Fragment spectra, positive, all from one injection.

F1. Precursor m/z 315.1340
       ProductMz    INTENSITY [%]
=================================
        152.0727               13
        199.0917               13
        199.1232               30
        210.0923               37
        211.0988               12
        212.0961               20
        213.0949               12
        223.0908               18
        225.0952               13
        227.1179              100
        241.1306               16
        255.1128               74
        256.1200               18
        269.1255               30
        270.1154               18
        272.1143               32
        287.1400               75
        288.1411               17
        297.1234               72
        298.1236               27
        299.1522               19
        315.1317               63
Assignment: Likely formula C17H18N2O4 ([M+H]+, ion C17H19N2O4+). (p = 0.91). Elutes at 247 s.
Candidates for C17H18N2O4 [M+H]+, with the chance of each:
- C=CC1=C(C)C(=O)NC1=Cc1[nH]c(C=O)c(CCC(=O)O)c1C, p=18%
- C=CC1=C(C)C(=Cc2[nH]c(C=O)c(CCC(=O)O)c2C)NC1=O, p=9%
- none of these, p=73%
Peak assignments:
- m/z 199.1232 C13H15N2+
- m/z 211.0988 C14H13NO+•
- m/z 227.1179 C14H15N2O+ loss of C3H4O3
- m/z 255.1128 C15H15N2O2+ loss of C2H4O2
- m/z 256.1200 C15H16N2O2+•
- m/z 272.1143 C15H16N2O3+•
- m/z 287.1400 C16H19N2O3+ loss of CO
- m/z 297.1234 C17H17N2O3+ loss of H2O
- m/z 315.1317 C17H19N2O4+ (precursor)

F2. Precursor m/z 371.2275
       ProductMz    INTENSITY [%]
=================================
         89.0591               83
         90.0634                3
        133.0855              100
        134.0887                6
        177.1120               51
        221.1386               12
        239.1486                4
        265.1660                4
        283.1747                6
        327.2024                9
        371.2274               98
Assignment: The ion is C16H35O9+. (p = 0.99). Elutes at 164 s.
Peak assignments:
- m/z 89.0591 C4H9O2+
- m/z 133.0855 C6H13O3+
- m/z 221.1386 C10H21O5+
- m/z 283.1747 C12H27O7+ loss of C4H8O2
- m/z 327.2024 C14H31O8+ loss of C2H4O
- m/z 371.2274 C16H35O9+ (precursor)

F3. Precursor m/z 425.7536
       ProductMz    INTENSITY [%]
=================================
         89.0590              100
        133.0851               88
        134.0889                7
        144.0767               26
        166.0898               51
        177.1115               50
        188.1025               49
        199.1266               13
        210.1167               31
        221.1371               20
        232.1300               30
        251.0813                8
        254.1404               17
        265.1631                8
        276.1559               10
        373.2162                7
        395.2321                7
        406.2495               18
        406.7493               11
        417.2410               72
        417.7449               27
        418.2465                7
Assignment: No annotation. Elutes at 206 s.

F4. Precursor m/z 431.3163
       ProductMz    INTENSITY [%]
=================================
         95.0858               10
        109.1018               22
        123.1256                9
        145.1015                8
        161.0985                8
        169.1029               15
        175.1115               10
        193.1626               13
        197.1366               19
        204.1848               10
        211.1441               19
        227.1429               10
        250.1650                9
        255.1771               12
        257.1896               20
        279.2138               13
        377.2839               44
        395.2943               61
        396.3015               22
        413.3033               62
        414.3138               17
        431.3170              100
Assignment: The ion is C27H43O4+. (p = 0.98). Elutes at 264 s.
Peak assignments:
- m/z 95.0858 C7H11+
- m/z 109.1018 C8H13+
- m/z 145.1015 C11H13+
- m/z 175.1115 C12H15O+
- m/z 227.1429 C16H19O+
- m/z 257.1896 C18H25O+
- m/z 377.2839 C27H37O+ loss of 3 H2O
- m/z 395.2943 C27H39O2+ loss of 2 H2O
- m/z 396.3015 C27H40O2+•
- m/z 413.3033 C27H41O3+ loss of H2O
- m/z 414.3138 C27H42O3+•
- m/z 431.3170 C27H43O4+ (precursor)

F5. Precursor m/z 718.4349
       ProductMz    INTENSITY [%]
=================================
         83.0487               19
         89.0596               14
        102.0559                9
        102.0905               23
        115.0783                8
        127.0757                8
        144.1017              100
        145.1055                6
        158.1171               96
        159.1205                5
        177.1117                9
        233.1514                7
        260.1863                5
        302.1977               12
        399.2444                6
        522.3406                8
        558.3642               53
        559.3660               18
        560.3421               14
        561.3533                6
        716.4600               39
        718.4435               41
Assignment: Likely formula C36H63NO13 ([M+H]+, ion C36H64NO13+). Likely class: Organooxygen compounds. (p = 0.91). Elutes at 273 s.
Peak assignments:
- m/z 83.0487 C5H7O+
- m/z 89.0596 C4H9O2+
- m/z 102.0905 C5H12NO+
- m/z 127.0757 C7H11O2+
- m/z 144.1017 C7H14NO2+
- m/z 158.1171 C8H16NO2+
- m/z 260.1863 C13H26NO4+
- m/z 522.3406 C29H48NO7+
- m/z 558.3642 C29H52NO9+
- m/z 560.3421 C28H50NO10+
- m/z 718.4435 C36H64NO13+ (precursor)

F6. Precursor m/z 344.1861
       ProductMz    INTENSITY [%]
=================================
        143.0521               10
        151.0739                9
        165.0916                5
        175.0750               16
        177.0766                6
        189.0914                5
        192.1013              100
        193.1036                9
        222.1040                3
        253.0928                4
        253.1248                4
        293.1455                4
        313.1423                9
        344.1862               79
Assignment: The ion is C20H26NO4+. Likely class: Isoquinolines and derivatives. (p = 1.00). Elutes at 187 s.
Peak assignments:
- m/z 165.0916 C10H13O2+
- m/z 175.0750 C11H11O2+
- m/z 189.0914 C12H13O2+
- m/z 192.1013 C11H14NO2+
- m/z 313.1423 C19H21O4+ loss of CH5N
- m/z 344.1862 C20H26NO4+ (precursor)

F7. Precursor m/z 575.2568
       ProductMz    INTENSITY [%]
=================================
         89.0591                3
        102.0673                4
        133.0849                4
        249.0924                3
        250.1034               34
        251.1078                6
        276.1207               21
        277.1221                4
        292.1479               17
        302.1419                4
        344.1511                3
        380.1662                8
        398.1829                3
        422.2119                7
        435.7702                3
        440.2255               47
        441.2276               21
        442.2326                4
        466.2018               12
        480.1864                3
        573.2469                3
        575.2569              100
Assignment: [M+H]+ of C33H35FN2O6: para-Hydroxyatorvastatin, CC(C)c1c(C(=O)Nc2ccc(O)cc2)c(-c2ccccc2)c(-c2ccc(F)cc2)n1CCC(O)CC(O)CC(=O)O, or an isomer much like it. (p = 0.93). Elutes at 277 s.
Candidates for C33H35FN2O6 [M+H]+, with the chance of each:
- para-Hydroxyatorvastatin, CC(C)c1c(C(=O)Nc2ccc(O)cc2)c(-c2ccccc2)c(-c2ccc(F)cc2)n1CCC(O)CC(O)CC(=O)O, p=47%
- ortho-Hydroxyatorvastatin, CC(C)c1c(C(=O)Nc2ccccc2O)c(-c2ccccc2)c(-c2ccc(F)cc2)n1CCC(O)CC(O)CC(=O)O, p=12%
- none of these, p=41%
Peak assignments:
- m/z 249.0924 C14H14FO3+
- m/z 250.1034 C17H13FN+
- m/z 276.1207 C15H18NO4+
- m/z 292.1479 C20H19FN+
- m/z 575.2569 C33H36FN2O6+ (precursor)

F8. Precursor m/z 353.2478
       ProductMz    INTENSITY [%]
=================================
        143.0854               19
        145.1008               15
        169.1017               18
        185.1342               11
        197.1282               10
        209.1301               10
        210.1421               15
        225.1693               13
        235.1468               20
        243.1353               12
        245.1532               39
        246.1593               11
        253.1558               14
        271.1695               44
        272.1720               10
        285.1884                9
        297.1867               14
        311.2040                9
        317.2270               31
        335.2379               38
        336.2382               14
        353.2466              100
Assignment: The ion is C24H33O2+. Likely class: Steroids and steroid derivatives. May be an in-source fragment. (p = 0.99). Elutes at 270 s.
Peak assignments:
- m/z 143.0854 C11H11+
- m/z 145.1008 C11H13+
- m/z 169.1017 C13H13+
- m/z 235.1468 C18H19+
- m/z 245.1532 C16H21O2+
- m/z 271.1695 C18H23O2+ loss of C6H10
- m/z 317.2270 C24H29+ loss of 2 H2O
- m/z 335.2379 C24H31O+ loss of H2O
- m/z 353.2466 C24H33O2+ (precursor)

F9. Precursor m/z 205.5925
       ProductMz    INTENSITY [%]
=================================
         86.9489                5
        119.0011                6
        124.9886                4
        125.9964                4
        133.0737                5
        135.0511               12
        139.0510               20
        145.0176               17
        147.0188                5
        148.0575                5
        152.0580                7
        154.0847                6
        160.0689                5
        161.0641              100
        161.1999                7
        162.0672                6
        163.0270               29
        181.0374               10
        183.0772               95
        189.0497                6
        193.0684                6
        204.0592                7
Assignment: Not annotated. Elutes at 164 s.

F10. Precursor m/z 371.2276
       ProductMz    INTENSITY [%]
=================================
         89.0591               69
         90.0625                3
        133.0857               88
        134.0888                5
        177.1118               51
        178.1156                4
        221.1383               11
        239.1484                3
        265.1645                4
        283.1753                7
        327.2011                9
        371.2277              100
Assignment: The ion is C16H35O9+. Likely class: Organooxygen compounds. (p = 0.99). Elutes at 163 s.
Peak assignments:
- m/z 89.0591 C4H9O2+
- m/z 133.0857 C6H13O3+
- m/z 221.1383 C10H21O5+
- m/z 265.1645 C12H25O6+
- m/z 283.1753 C12H27O7+ loss of C4H8O2
- m/z 327.2011 C14H31O8+ loss of C2H4O
- m/z 371.2277 C16H35O9+ (precursor)

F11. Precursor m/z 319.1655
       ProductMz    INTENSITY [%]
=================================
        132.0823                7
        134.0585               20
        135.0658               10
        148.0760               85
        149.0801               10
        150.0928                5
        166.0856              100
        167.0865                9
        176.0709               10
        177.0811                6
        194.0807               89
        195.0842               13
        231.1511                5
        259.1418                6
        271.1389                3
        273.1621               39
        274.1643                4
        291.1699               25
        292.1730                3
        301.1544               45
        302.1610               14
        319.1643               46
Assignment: Likely formula C17H22N2O4 ([M+H]+, ion C17H23N2O4+). (p = 0.96). Elutes at 212 s.
Peak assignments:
- m/z 135.0658 C5H11O4+
- m/z 148.0760 C9H10NO+
- m/z 166.0856 C9H12NO2+
- m/z 176.0709 C10H10NO2+
- m/z 194.0807 C10H12NO3+
- m/z 291.1699 C16H23N2O3+ loss of CO
- m/z 301.1544 C17H21N2O3+ loss of H2O
- m/z 302.1610 C17H22N2O3+•

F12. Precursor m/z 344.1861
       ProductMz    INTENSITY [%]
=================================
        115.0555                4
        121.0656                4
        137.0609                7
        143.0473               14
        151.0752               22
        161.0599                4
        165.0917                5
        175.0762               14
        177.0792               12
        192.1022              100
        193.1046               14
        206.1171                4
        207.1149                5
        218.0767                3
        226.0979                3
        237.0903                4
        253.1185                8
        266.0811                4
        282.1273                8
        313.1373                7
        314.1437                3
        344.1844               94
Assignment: Unassigned. Elutes at 182 s.

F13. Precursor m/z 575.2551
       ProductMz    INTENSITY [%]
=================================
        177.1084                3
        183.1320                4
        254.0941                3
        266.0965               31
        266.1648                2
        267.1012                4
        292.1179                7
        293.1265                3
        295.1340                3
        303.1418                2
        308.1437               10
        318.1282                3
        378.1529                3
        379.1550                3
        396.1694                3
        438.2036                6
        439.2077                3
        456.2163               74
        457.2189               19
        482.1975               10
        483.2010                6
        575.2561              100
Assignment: Likely formula C33H35FN2O6 ([M+H]+, ion C33H36FN2O6+). (p = 0.96). Elutes at 281 s.
Peak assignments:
- m/z 438.2036 C29H28NO3+
- m/z 575.2561 C33H36FN2O6+ (precursor)

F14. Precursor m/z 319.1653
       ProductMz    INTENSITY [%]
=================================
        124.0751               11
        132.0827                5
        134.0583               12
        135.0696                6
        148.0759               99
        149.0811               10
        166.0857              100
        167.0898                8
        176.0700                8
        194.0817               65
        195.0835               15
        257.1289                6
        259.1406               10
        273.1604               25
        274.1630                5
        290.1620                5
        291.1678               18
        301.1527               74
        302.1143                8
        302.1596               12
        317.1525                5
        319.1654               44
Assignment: Likely formula C17H22N2O4 ([M+H]+, ion C17H23N2O4+). (p = 0.95). Elutes at 218 s.
Peak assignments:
- m/z 124.0751 C7H10NO+
- m/z 148.0759 C9H10NO+
- m/z 166.0857 C9H12NO2+
- m/z 176.0700 C10H10NO2+
- m/z 194.0817 C10H12NO3+
- m/z 257.1289 C15H17N2O2+ loss of C2H6O2
- m/z 273.1604 C16H21N2O2+ loss of CH2O2
- m/z 301.1527 C17H21N2O3+ loss of H2O
- m/z 319.1654 C17H23N2O4+ (precursor)

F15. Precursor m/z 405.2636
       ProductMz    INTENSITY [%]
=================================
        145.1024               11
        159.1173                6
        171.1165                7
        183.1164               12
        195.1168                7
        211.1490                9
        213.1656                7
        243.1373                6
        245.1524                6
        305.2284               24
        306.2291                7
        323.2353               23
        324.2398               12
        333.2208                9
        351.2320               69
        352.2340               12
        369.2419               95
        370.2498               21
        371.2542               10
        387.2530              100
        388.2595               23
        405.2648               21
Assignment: Formula C24H36O5, ion [M+H]+. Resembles 3a-7,12-diketo-cholanic-acid (CC(CCC(=O)O)C1CCC2C3C(=O)CC4CC(O)CCC4(C)C3CC(=O)C12C) but not peak for peak; possibly an isomer. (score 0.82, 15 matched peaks). Elutes at 257 s.
Peak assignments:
- m/z 195.1168 C15H15+
- m/z 211.1490 C16H19+
- m/z 243.1373 C16H19O2+
- m/z 323.2353 C23H31O+ loss of CH6O4
- m/z 333.2208 C24H29O+ loss of H8O4
- m/z 351.2320 C24H31O2+ loss of 3 H2O
- m/z 369.2419 C24H33O3+ loss of 2 H2O
- m/z 370.2498 C24H34O3+•
- m/z 387.2530 C24H35O4+ loss of H2O
- m/z 388.2595 C24H36O4+•
- m/z 405.2648 C24H37O5+ (precursor)

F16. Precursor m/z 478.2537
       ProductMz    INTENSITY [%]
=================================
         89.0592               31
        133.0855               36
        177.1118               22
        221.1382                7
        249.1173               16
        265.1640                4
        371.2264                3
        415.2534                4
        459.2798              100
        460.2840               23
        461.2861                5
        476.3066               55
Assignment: Not annotated. Elutes at 175 s.

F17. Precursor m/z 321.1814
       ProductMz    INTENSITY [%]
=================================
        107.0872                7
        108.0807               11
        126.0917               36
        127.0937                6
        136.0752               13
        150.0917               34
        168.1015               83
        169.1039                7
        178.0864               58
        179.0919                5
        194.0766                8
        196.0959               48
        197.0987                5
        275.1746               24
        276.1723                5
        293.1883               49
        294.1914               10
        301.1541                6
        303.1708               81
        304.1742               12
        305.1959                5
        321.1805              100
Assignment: Likely formula C17H24N2O4 ([M+H]+, ion C17H25N2O4+). (p = 0.88). Elutes at 220 s.
Peak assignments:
- m/z 108.0807 C7H10N+
- m/z 126.0917 C7H12NO+
- m/z 136.0752 C8H10NO+
- m/z 150.0917 C9H12NO+
- m/z 168.1015 C9H14NO2+
- m/z 178.0864 C10H12NO2+
- m/z 196.0959 C10H14NO3+
- m/z 275.1746 C16H23N2O2+ loss of CH2O2
- m/z 303.1708 C17H23N2O3+ loss of H2O
- m/z 321.1805 C17H25N2O4+ (precursor)

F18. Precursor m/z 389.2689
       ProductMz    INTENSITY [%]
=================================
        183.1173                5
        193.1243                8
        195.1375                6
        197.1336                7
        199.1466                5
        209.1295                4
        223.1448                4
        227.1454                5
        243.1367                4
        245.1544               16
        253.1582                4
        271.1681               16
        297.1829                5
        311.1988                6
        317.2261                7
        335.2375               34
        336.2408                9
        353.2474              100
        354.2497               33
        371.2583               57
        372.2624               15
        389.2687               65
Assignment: The ion is C24H37O4+. (p = 1.00). Elutes at 270 s.
Peak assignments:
- m/z 183.1173 C14H15+
- m/z 195.1375 C12H19O2+
- m/z 199.1466 C15H19+
- m/z 243.1367 C16H19O2+
- m/z 245.1544 C16H21O2+
- m/z 271.1681 C18H23O2+
- m/z 311.1988 C21H27O2+ loss of C3H10O2
- m/z 317.2261 C24H29+ loss of H8O4
- m/z 335.2375 C24H31O+ loss of 3 H2O
- m/z 353.2474 C24H33O2+ loss of 2 H2O
- m/z 371.2583 C24H35O3+ loss of H2O
- m/z 389.2687 C24H37O4+ (precursor)

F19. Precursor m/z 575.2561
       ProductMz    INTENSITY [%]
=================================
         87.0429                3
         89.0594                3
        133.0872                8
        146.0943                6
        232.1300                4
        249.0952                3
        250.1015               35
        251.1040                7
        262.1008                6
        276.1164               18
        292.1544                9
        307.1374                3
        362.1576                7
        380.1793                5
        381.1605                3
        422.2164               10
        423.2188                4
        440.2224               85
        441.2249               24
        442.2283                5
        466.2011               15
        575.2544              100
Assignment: Tentative: para-Hydroxyatorvastatin (C33H35FN2O6, [M+H]+), CC(C)c1c(C(=O)Nc2ccc(O)cc2)c(-c2ccccc2)c(-c2ccc(F)cc2)n1CCC(O)CC(O)CC(=O)O, or a close isomer. Ambiguous: ortho-Hydroxyatorvastatin (CC(C)c1c(C(=O)Nc2ccccc2O)c(-c2ccccc2)c(-c2ccc(F)cc2)n1CCC(O)CC(O)CC(=O)O) fits too. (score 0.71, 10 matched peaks). Elutes at 276 s.
Peak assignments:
- m/z 250.1015 C17H13FN+
- m/z 276.1164 C19H15FN+
- m/z 362.1576 C19H24NO6+
- m/z 575.2544 C33H36FN2O6+ (precursor)

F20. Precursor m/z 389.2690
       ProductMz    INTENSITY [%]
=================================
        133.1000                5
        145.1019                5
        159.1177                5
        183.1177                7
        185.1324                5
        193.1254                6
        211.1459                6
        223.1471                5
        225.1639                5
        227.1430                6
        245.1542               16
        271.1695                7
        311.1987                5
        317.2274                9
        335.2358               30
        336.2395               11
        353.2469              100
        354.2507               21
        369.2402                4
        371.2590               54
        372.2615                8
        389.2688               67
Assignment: The ion is C24H37O4+. (p = 1.00). Elutes at 269 s.
Peak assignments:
- m/z 133.1000 C10H13+
- m/z 145.1019 C11H13+
- m/z 185.1324 C14H17+
- m/z 225.1639 C17H21+
- m/z 227.1430 C16H19O+
- m/z 245.1542 C16H21O2+
- m/z 271.1695 C18H23O2+
- m/z 311.1987 C21H27O2+ loss of C3H10O2
- m/z 317.2274 C24H29+ loss of H8O4
- m/z 335.2358 C24H31O+ loss of 3 H2O
- m/z 353.2469 C24H33O2+ loss of 2 H2O
- m/z 371.2590 C24H35O3+ loss of H2O
- m/z 389.2688 C24H37O4+ (precursor)

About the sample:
Sample origin: Homo sapiens
Acquired on: maXis
Study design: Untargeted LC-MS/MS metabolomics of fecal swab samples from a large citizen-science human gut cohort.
Clinical group: unhealthy (not otherwise specified)
Material: feces
Extract: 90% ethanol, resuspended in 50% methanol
Project: AmericanGut3K dataset
Tags: Fecal
